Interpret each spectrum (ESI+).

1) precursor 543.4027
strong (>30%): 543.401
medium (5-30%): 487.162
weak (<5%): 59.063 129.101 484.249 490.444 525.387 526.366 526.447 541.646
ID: Unknown. RT 122 s.

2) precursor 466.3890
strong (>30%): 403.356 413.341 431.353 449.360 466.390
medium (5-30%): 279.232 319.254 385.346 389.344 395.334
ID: The ion is C28H52NO4+. RT 126 s.
Fragment ions: 279.232: C18H31O2+; 385.346: C27H45O+; 403.356: C27H47O2+; 413.341: C28H45O2+; 431.353: C28H47O3+; 449.360: C28H49O4+; 466.390: C28H52NO4+ (precursor)

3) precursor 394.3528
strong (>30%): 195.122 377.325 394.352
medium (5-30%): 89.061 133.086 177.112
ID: Likely formula C21H44O5 ([M+NH4]+, ion C21H48NO5+). Likely class: Organooxygen compounds. RT 130 s.
Chance of each structure for C21H44O5 [M+NH4]+: 2-[2-[2-(2-tridecoxyethoxy)ethoxy]ethoxy]ethanol, CCCCCCCCCCCCCOCCOCCOCCOCCO 0.26; 2-[2-[2-[2-(11-methyldodecoxy)ethoxy]ethoxy]ethoxy]ethanol, CC(C)CCCCCCCCCCOCCOCCOCCOCCO 0.03; none of these 0.71
Fragment ions: 195.122: C8H19O5+; 377.325: C21H45O5+; 394.352: C21H48NO5+ (precursor)

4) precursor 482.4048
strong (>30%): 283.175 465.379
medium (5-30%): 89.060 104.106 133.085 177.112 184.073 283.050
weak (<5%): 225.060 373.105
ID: Likely formula C25H52O7 ([M+NH4]+, ion C25H56NO7+). Likely class: Organooxygen compounds. RT 130 s.
Chance of each structure for C25H52O7 [M+NH4]+: CCCCCCCCCCCCCOCCOCCOCCOCCOCCOCCO 0.22; CCCCCCCCCCCC(C)OCCOCCOCCOCCOCCOCCO (in silico) 0.10; none of these 0.68
Fragment ions: 283.175: C12H27O7+; 465.379: C25H53O7+

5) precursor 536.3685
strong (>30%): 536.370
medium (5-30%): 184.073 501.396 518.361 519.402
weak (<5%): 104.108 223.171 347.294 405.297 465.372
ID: Level 3: LPC 19:1 | C27H54NO7P | [M+H]+. Double-bond position and branching are not determined. RT 136 s.
Fragment ions: 184.073: C5H15NO4P+; 405.297: C25H41O4+; 465.372: C25H54O5P+; 518.361: C27H53NO6P+; 536.370: C27H55NO7P+ (precursor)

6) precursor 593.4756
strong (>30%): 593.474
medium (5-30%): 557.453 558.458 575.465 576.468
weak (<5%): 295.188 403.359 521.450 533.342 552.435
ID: The ion is C36H65O6+. Likely class: Fatty Acyls. RT 137 s.
Fragment ions: 295.188: C17H27O4+; 403.359: C27H47O2+; 552.435: C33H60O6+•; 557.453: C36H61O4+; 575.465: C36H63O5+; 593.474: C36H65O6+ (precursor)

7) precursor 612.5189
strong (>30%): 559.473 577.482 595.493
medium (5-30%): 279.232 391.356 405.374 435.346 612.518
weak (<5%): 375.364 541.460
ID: Likely formula C36H66O6 ([M+NH4]+, ion C36H70NO6+). RT 137 s.
Fragment ions: 279.232: C18H31O2+; 375.364: C26H47O+; 391.356: C26H47O2+; 405.374: C27H49O2+; 541.460: C36H61O3+; 559.473: C36H63O4+; 577.482: C36H65O5+; 595.493: C36H67O6+; 612.518: C36H70NO6+ (precursor)

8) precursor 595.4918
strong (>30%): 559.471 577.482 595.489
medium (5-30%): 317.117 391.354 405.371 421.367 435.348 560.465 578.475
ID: The ion is C36H67O6+. May be an in-source fragment of scan 7. RT 139 s.
Fragment ions: 391.354: C26H47O2+; 405.371: C27H49O2+; 421.367: C27H49O3+; 435.348: C27H47O4+; 559.471: C36H63O4+; 577.482: C36H65O5+; 595.489: C36H67O6+ (precursor)

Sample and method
Run details: material: pooled human plasma standard; run type: standard; method: QTOF positive mode
Dataset: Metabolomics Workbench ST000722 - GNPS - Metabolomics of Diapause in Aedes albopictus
Tags: Metabolomics Workbench, ST000722, MS analysis
